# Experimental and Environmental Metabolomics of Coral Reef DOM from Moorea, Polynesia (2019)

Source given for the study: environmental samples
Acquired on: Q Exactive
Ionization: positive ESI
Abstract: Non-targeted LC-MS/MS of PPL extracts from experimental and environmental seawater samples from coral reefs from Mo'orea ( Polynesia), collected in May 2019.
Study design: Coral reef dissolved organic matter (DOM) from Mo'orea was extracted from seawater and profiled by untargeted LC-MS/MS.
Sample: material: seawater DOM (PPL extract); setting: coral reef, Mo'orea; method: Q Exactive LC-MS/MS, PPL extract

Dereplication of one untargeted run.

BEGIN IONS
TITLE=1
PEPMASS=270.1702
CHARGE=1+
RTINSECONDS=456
107.0856 48 C8H11+
121.1012 34
125.0961 57 C8H13O+
126.0995 48
149.0598 37
163.0755 39
170.1177 100 C9H16NO2+
196.0961 70 C10H14NO3+
207.1383 38 C13H19O2+
217.1232 46 C14H17O2+
217.1584 39
224.1647 56 C13H22NO2+
234.1572 36
235.1333 64 C14H19O3+
235.1693 85
252.1658 38
252.1958 36
253.1437 59 C14H21O4+
END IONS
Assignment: The ion is C14H24NO4+.

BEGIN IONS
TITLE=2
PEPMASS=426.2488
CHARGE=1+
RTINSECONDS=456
95.0492 27 C6H7O+
95.0856 17 C7H11+
99.0441 45 C5H7O2+
109.0649 29 C7H9O+
123.0805 20
149.0598 31 C9H9O2+
149.0963 18
151.0755 18 C9H11O2+
153.0913 16 C9H13O2+
161.0964 25 C11H13O+
165.0911 27 C10H13O2+
167.1068 18 C10H15O2+
183.1019 34 C10H15O3+
207.1017 100 C12H15O3+
245.1174 27
373.0302 34
373.2012 27 C22H29O5+
391.2122 34 C22H31O6+
END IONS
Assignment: Ion C22H36NO7+, likely [M+NH4]+ of C22H32O7; structure open.

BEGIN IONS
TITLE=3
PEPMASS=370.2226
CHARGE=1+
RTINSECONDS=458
93.0700 35 C7H9+
95.0856 24 C7H11+
99.0441 51 C5H7O2+
119.0855 21 C9H11+
133.1012 30
140.1070 37
151.1118 29 C10H15O+
155.0706 23 C8H11O3+
179.1068 25 C11H15O2+
183.0654 39 C9H11O4+
209.1172 49 C12H17O3+
235.1325 29 C14H19O3+
299.1645 26 C19H23O3+
317.1750 100 C19H25O4+
317.2113 27
335.1855 98 C19H27O5+
335.2224 25
353.1963 32 C19H29O6+
END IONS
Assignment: The ion is C19H32NO6+.
